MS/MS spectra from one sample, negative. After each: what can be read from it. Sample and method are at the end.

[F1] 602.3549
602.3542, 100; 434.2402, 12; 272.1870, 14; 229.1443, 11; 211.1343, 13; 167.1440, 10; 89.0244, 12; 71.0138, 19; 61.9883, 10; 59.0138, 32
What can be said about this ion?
Ion formula C30H52NO11-; adduct and structure open. Energy setting: 27.5.
Assigned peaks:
59.0138 C2H3O2-
71.0138 C3H3O2-
89.0244 C3H5O3-
167.1440 C11H19O-
211.1343 C12H19O3-
229.1443 C12H21O4-
272.1870 C14H26NO4-
434.2402 C20H36NO9-
602.3542 C30H52NO11- precursor

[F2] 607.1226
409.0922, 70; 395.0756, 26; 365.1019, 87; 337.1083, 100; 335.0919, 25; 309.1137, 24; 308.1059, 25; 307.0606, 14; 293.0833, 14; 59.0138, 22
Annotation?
Unassigned. Energy setting: 27.5.

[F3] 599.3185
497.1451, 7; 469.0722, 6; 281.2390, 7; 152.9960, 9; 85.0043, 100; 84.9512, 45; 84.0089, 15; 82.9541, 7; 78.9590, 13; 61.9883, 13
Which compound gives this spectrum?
No annotation. Energy setting: 27.5.

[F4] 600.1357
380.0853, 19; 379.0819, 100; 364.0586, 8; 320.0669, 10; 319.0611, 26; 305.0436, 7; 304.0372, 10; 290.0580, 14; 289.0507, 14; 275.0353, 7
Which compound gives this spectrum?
Unassigned. Energy setting: 27.5.

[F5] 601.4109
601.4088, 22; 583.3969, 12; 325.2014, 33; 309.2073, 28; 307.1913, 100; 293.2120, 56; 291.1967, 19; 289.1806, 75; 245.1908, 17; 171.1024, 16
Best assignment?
Ion formula C36H57O7-; adduct and structure open. Energy setting: 27.5.
Assigned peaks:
171.1024 C9H15O3-
245.1908 C17H25O-
289.1806 C18H25O3-
291.1967 C18H27O3-
293.2120 C18H29O3-
307.1913 C18H27O4-
309.2073 C18H29O4-
601.4088 C36H57O7- precursor

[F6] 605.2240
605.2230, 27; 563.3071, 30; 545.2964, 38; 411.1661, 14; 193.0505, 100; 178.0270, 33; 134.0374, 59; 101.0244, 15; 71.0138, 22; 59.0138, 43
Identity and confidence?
Ion C30H37O13-, likely [M-H]- of C30H38O13; structure open. Energy setting: 27.5.
Assigned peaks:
59.0138 C2H3O2-
71.0138 C3H3O2-
101.0244 C4H5O3-
134.0374 C8H6O2-•
178.0270 C9H6O4-•
193.0505 C10H9O4-
411.1661 C20H27O9-
605.2230 C30H37O13- precursor

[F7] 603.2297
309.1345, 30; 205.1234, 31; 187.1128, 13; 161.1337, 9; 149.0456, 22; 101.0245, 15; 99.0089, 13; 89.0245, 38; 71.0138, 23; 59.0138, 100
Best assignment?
Ion C27H39O15-, likely [M-H]- of C27H40O15; structure open. Energy setting: 27.5.
Assigned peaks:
59.0138 C2H3O2-
71.0138 C3H3O2-
89.0245 C3H5O3-
99.0089 C4H3O3-
101.0245 C4H5O3-
149.0456 C5H9O5-
161.1337 C12H17-
187.1128 C13H15O-
205.1234 C13H17O2-
309.1345 C16H21O6-

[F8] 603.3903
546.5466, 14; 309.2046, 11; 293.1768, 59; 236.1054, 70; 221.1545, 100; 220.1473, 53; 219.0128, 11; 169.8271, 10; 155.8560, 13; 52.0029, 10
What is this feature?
Not annotated. Energy setting: 27.5.

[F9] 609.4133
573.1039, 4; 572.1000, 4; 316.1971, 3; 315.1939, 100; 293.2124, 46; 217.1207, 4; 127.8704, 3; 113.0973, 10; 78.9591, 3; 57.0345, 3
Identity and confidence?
Unassigned. Energy setting: 27.5.

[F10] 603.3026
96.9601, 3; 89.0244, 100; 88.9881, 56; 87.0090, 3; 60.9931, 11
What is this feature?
No annotation. Energy setting: 27.5.

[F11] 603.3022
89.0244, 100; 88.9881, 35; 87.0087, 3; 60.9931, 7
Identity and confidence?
The ion is best explained as C29H47O13-. Energy setting: 27.5.
Assigned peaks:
60.9931 CHO3-
88.9881 C2HO4-
89.0244 C3H5O3-

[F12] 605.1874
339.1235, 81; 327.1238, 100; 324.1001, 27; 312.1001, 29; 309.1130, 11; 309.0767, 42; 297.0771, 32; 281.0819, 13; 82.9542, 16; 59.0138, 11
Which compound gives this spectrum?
Ion C29H33O14-, likely [M-H]- of C29H34O14; structure open. Energy setting: 27.5.
Assigned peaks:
59.0138 C2H3O2-
281.0819 C17H13O4-
297.0771 C17H13O5-
309.0767 C18H13O5-
309.1130 C19H17O4-
312.1001 C18H16O5-•
324.1001 C19H16O5-•
327.1238 C19H19O5-
339.1235 C20H19O5-

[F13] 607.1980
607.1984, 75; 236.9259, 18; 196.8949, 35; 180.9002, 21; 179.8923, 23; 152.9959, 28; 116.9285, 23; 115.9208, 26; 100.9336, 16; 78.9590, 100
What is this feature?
Unassigned. Energy setting: 27.5.

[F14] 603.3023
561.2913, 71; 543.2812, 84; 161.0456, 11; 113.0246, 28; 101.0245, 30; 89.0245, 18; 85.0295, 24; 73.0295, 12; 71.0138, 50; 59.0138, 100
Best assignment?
Ion formula C29H47O13-; adduct and structure open. Energy setting: 27.5.
Assigned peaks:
59.0138 C2H3O2-
71.0138 C3H3O2-
73.0295 C3H5O2-
85.0295 C4H5O2-
89.0245 C3H5O3-
101.0245 C4H5O3-
113.0246 C5H5O3-
161.0456 C6H9O5-
543.2812 C27H43O11- loss of C2H4O2
561.2913 C27H45O12- loss of C2H2O

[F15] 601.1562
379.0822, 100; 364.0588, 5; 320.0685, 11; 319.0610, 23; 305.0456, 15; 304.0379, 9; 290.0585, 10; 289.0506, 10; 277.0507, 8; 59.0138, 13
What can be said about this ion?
Ion C29H29O14-, likely [M+CH3COO]- of C27H26O12; structure open. Energy setting: 27.5.
Assigned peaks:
59.0138 C2H3O2-
277.0507 C17H9O4-
290.0585 C18H10O4-•
319.0610 C19H11O5-
320.0685 C19H12O5-•
379.0822 C21H15O7-

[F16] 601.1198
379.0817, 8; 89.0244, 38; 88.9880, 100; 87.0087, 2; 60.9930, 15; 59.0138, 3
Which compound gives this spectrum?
Formula only (level 4): C28H26O15, [M-H]-. Energy setting: 27.5.
Assigned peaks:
60.9930 CHO3-
88.9880 C2HO4-
89.0244 C3H5O3-
379.0817 C21H15O7-

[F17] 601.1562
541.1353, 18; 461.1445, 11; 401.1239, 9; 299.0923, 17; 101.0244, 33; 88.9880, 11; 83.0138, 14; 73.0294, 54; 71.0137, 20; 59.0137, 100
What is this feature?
Tentative composition C29H29O14-. Energy setting: 27.5.
Assigned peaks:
59.0137 C2H3O2-
71.0137 C3H3O2-
73.0294 C3H5O2-
83.0138 C4H3O2-
88.9880 C2HO4-
101.0244 C4H5O3-
299.0923 C17H15O5-
401.1239 C21H21O8-
461.1445 C23H25O10-
541.1353 C27H25O12- loss of C2H4O2

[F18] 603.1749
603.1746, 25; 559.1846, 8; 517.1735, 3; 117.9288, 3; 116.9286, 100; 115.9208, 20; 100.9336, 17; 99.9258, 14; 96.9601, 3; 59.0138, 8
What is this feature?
No confident match or formula. Energy setting: 27.5.

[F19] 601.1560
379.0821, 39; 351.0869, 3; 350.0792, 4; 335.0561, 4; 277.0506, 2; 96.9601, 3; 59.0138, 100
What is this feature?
Unassigned. Energy setting: 27.5.

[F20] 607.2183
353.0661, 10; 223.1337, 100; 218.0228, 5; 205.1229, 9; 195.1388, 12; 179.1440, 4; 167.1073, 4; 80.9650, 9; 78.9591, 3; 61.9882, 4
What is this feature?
No confident match or formula. Energy setting: 27.5.

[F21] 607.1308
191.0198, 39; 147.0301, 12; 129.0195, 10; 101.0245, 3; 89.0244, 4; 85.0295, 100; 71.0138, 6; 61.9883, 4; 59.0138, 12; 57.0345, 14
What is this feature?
Ion C27H27O16-, likely [M-H]- of C27H28O16; structure open. Energy setting: 27.5.
Assigned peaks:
57.0345 C3H5O-
59.0138 C2H3O2-
71.0138 C3H3O2-
85.0295 C4H5O2-
89.0244 C3H5O3-
129.0195 C5H5O4-
147.0301 C5H7O5-
191.0198 C6H7O7-

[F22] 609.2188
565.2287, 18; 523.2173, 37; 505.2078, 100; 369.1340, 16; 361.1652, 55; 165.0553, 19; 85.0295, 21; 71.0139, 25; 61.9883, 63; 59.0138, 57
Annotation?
Ion formula C29H37O14-; adduct and structure open. Energy setting: 27.5.
Assigned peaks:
59.0138 C2H3O2-
71.0139 C3H3O2-
85.0295 C4H5O2-
165.0553 C9H9O3-
361.1652 C20H25O6-
369.1340 C21H21O6-
505.2078 C26H33O10-
565.2287 C28H37O12- loss of CO2

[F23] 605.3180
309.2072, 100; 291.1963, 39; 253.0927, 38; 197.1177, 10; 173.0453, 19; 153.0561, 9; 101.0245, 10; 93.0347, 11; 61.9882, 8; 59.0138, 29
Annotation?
Ion formula C29H49O13-; adduct and structure open. Energy setting: 27.5.
Assigned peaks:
59.0138 C2H3O2-
93.0347 C6H5O-
101.0245 C4H5O3-
153.0561 C8H9O3-
173.0453 C7H9O5-
197.1177 C11H17O3-
253.0927 C9H17O8-
291.1963 C18H27O3-
309.2072 C18H29O4-

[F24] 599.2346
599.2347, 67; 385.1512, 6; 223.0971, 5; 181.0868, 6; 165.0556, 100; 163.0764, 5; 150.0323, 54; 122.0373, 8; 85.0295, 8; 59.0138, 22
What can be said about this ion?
Ion formula C28H39O14-; adduct and structure open. Energy setting: 27.5.
Assigned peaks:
59.0138 C2H3O2-
85.0295 C4H5O2-
150.0323 C8H6O3-•
163.0764 C10H11O2-
165.0556 C9H9O3-
181.0868 C10H13O3-
223.0971 C12H15O4-
385.1512 C18H25O9-
599.2347 C28H39O14- precursor

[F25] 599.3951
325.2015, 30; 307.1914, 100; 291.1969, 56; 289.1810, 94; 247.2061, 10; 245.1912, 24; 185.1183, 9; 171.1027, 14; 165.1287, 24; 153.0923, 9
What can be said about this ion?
Tentative composition C36H55O7-. Energy setting: 27.5.
Assigned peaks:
153.0923 C9H13O2-
165.1287 C11H17O-
171.1027 C9H15O3-
185.1183 C10H17O3-
245.1912 C17H25O-
247.2061 C17H27O-
289.1810 C18H25O3-
291.1969 C18H27O3-
307.1914 C18H27O4-
325.2015 C18H29O5-

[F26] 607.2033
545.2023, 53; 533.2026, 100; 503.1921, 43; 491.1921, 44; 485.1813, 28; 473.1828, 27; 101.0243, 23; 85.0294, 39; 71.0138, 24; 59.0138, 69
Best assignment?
Ion C29H35O14-, likely [M-H]- of C29H36O14; structure open. Energy setting: 27.5.
Assigned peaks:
59.0138 C2H3O2-
71.0138 C3H3O2-
85.0294 C4H5O2-
101.0243 C4H5O3-
473.1828 C25H29O9-
485.1813 C26H29O9-
491.1921 C25H31O10-
503.1921 C26H31O10-
533.2026 C27H33O11- loss of C2H2O3
545.2023 C28H33O11- loss of CH2O3

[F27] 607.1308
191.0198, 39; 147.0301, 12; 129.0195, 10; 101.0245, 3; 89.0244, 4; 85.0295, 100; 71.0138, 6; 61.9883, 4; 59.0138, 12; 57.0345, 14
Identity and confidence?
Ion C27H27O16-, likely [M-H]- of C27H28O16; structure open. Energy setting: 27.5.
Assigned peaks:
57.0345 C3H5O-
59.0138 C2H3O2-
71.0138 C3H3O2-
85.0295 C4H5O2-
89.0244 C3H5O3-
129.0195 C5H5O4-
147.0301 C5H7O5-
191.0198 C6H7O7-

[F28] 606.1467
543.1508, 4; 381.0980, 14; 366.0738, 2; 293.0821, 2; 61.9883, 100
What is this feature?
Level 4: C27H28NO15-. Energy setting: 27.5.
Assigned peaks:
381.0980 C21H17O7-

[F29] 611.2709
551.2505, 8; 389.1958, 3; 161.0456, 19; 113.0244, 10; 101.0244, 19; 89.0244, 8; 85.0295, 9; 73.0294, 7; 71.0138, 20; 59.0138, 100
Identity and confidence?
Level 3: related to the [M+CH3COO]- ion of a known compound, CC(O)C=CC1C(C)C(OC2OC(CO)C(O)C(O)C2O)C(O)CC1(C)C, with +C9H6O3 (+162.0317 Da). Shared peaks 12, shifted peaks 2. Likely C28H40O11, observed as [M+CH3COO]-. Energy setting: 27.5.
Assigned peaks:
59.0138 C2H3O2-
71.0138 C3H3O2-
73.0294 C3H5O2-
85.0295 C4H5O2-
89.0244 C3H5O3-
101.0244 C4H5O3-
113.0244 C5H5O3-
161.0456 C6H9O5-
551.2505 C28H39O11- loss of C2H4O2

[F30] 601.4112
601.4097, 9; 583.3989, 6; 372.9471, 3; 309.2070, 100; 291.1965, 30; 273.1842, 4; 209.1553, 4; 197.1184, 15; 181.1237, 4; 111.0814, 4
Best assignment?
Ion formula C36H57O7-; adduct and structure open. Energy setting: 27.5.
Assigned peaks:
111.0814 C7H11O-
197.1184 C11H17O3-
291.1965 C18H27O3-
309.2070 C18H29O4-
601.4097 C36H57O7- precursor

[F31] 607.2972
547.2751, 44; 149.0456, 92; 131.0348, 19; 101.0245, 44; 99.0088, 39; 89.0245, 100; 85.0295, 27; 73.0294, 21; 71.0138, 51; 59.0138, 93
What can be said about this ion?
Ion formula C28H47O14-; adduct and structure open. Energy setting: 27.5.
Assigned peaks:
59.0138 C2H3O2-
71.0138 C3H3O2-
73.0294 C3H5O2-
85.0295 C4H5O2-
89.0245 C3H5O3-
99.0088 C4H3O3-
101.0245 C4H5O3-
131.0348 C5H7O4-
149.0456 C5H9O5-
547.2751 C26H43O12- loss of C2H4O2

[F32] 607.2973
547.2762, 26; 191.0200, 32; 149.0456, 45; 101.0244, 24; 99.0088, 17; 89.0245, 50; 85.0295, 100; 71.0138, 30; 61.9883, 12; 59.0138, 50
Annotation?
Ion formula C28H47O14-; adduct and structure open. Energy setting: 27.5.
Assigned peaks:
59.0138 C2H3O2-
71.0138 C3H3O2-
85.0295 C4H5O2-
89.0245 C3H5O3-
99.0088 C4H3O3-
101.0244 C4H5O3-
149.0456 C5H9O5-
191.0200 C6H7O7-
547.2762 C26H43O12- loss of C2H4O2

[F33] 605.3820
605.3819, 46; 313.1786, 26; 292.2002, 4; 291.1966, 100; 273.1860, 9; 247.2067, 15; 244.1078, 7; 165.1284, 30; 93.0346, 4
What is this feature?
Unassigned. Energy setting: 27.5.

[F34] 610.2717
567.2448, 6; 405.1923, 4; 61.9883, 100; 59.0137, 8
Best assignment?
Unassigned. Energy setting: 27.5.

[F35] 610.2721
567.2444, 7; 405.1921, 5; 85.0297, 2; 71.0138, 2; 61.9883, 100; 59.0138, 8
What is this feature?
No annotation. Energy setting: 27.5.

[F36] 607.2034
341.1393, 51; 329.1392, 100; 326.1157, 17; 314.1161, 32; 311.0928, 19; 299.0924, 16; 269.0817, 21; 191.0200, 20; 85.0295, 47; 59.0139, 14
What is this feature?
Ion C29H35O14-, likely [M-H]- of C29H36O14; structure open. Energy setting: 27.5.
Assigned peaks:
59.0139 C2H3O2-
85.0295 C4H5O2-
191.0200 C6H7O7-
269.0817 C16H13O4-
299.0924 C17H15O5-
311.0928 C18H15O5-
314.1161 C18H18O5-•
326.1157 C19H18O5-•
329.1392 C19H21O5-
341.1393 C20H21O5-

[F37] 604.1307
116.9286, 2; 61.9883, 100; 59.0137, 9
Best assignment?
Level 4: C27H26NO15-. Energy setting: 27.5.
Assigned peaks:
59.0137 C2H3O2-

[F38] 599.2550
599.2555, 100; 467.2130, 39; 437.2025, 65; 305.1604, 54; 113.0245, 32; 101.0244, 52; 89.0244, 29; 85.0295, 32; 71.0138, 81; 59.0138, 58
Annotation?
Ion formula C25H43O16-; adduct and structure open. Energy setting: 27.5.
Assigned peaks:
59.0138 C2H3O2-
71.0138 C3H3O2-
85.0295 C4H5O2-
89.0244 C3H5O3-
101.0244 C4H5O3-
113.0245 C5H5O3-
305.1604 C14H25O7-
437.2025 C19H33O11-
467.2130 C20H35O12-
599.2555 C25H43O16- precursor

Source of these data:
Study organism: Rostellularia procumbens
Mass spectrometer: Q Exactive
Title: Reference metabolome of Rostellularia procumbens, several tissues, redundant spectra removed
